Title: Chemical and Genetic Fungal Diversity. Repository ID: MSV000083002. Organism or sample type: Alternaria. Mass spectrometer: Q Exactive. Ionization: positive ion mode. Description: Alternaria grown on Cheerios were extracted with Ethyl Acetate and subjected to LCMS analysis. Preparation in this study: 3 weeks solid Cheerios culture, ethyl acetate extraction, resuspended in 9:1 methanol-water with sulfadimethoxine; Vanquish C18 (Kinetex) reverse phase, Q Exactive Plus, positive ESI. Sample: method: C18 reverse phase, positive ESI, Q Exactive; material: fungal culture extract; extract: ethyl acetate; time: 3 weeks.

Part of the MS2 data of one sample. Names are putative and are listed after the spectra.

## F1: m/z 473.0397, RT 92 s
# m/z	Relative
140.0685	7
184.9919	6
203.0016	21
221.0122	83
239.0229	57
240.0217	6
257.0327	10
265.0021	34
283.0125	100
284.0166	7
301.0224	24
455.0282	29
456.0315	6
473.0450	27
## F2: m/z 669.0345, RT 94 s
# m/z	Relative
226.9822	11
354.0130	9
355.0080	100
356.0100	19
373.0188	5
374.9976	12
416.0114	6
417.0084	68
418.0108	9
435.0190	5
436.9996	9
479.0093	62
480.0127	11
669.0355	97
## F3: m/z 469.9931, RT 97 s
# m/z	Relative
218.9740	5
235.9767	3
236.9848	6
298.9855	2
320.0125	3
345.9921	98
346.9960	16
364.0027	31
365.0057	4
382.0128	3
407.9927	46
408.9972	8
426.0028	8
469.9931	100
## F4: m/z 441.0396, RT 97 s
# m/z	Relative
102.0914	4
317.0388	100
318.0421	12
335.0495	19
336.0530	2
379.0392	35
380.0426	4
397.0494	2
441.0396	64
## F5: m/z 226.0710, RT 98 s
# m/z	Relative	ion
89.0234	6	C3H5O3+
110.0601	100	C6H8NO+
149.0234	32	C8H5O3+ (C2H7NO2 lost)
151.0728	81
165.0885	95
172.0393	75	C10H6NO2+ (3 H2O lost)
180.0654	15	C9H10NO3+ (CH2O2 lost)
184.0968	12
190.0500	73	C10H8NO3+ (2 H2O lost)
195.0990	25
208.0605	63	C10H10NO4+ (H2O lost)
209.0444	21	C10H9O5+ (NH3 lost)
221.0122	21
226.0714	13	C10H12NO5+ (precursor)
## F6: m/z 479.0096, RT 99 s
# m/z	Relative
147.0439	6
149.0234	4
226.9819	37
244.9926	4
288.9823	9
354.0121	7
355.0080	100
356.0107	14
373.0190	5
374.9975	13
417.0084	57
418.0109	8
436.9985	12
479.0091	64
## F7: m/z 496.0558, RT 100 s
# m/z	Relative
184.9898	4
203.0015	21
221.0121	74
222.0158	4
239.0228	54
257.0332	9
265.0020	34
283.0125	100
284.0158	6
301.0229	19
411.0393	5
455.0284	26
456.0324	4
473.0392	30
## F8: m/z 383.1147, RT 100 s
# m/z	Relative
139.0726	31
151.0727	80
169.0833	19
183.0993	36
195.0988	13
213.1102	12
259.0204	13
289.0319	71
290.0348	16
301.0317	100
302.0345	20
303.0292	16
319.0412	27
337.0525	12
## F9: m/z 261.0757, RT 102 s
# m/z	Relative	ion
166.0928	3
177.0911	22	C11H13O2+ (C3O3 lost)
187.0753	5	C12H11O2+ (C2H2O3 lost)
191.0703	3	C11H11O3+ (C3H2O2 lost)
196.1026	2
205.0862	19	C12H13O3+ (C2O2 lost)
215.0702	4	C13H11O3+ (CH2O2 lost)
217.0859	8	C13H13O3+ (CO2 lost)
219.0649	7	C12H11O4+ (C2H2O lost)
229.0352	2
233.0811	6	C13H13O4+ (CO lost)
238.0401	4
243.0648	6	C14H11O4+ (H2O lost)
261.0760	100	C14H13O5+ (precursor)
## F10: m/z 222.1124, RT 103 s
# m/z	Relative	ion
58.0654	35
91.0542	7	C7H7+
102.0914	10
111.0442	9	C6H7O2+
119.0492	28	C8H7O+
135.0441	8	C8H7O2+ (C4H9NO lost)
135.0805	8	C9H11O+ (C3H5NO2 lost)
147.0441	8	C9H7O2+ (C3H9NO lost)
149.0234	40	C8H5O3+ (C4H11N lost)
163.0390	12	C9H7O3+ (C3H9N lost)
178.1227	37	C11H16NO+ (CO2 lost)
181.0858	28	C10H13O3+ (C2H3N lost)
205.0837	8
222.1124	100	C12H16NO3+ (precursor)
## F11: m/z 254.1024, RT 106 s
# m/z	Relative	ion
81.0699	5	C6H9+
95.0856	7	C7H11+
122.0602	5	C7H8NO+
163.0390	5	C9H7O3+ (C3H9NO2 lost)
172.0757	8	C11H10NO+ (CH6O4 lost)
176.0703	5	C10H10NO2+ (C2H6O3 lost)
190.0863	31	C11H12NO2+ (CH2O2 + H2O lost)
200.0708	5	C12H10NO2+ (3 H2O lost)
208.0967	5	C11H14NO3+ (CH2O2 lost)
212.1289	5
218.0812	100	C12H12NO3+ (2 H2O lost)
219.0846	7
236.0900	7
254.1019	23	C12H16NO5+ (precursor)
## F12: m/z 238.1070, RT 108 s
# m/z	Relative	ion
121.0648	2
125.0233	3
125.0598	3
139.0391	3
139.0754	2
142.0500	4
150.0914	20	C9H12NO+ (C3H4O3 lost)
153.0910	8	C9H13O2+ (C3H3NO2 lost)
179.0699	3
181.0860	5	C10H13O3+ (C2H3NO lost)
192.1020	13	C11H14NO2+ (CH2O2 lost)
196.0968	5	C10H14NO3+ (C2H2O lost)
197.0804	3
198.1126	100

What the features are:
F1 (473.0397): Not annotated.
F2 (669.0345): No annotation.
F3 (469.9931): Unknown.
F4 (441.0396): Unassigned.
F5 (226.0710): Likely formula C10H11NO5 ([M+H]+, ion C10H12NO5+).
Candidates for C10H11NO5 [M+H]+, with the chance of each: 7% O=C(O)CC(O)C(=O)Nc1ccccc1O (in silico); 3% O=C(CC(O)C(=O)O)Nc1ccccc1O (in silico); 90% none of these
F6 (479.0096): Unassigned.
F7 (496.0558): No annotation.
F8 (383.1147): No annotation.
F9 (261.0757): Composition C14H13O5+; not identified further. Possibly formed in the source.
F10 (222.1124): Composition C12H16NO3+; not identified further.
F11 (254.1024): Composition C12H16NO5+; not identified further.
F12 (238.1070): Likely formula C12H15NO4 ([M+H]+, ion C12H16NO4+). Likely class: Carboxylic acids and derivatives.
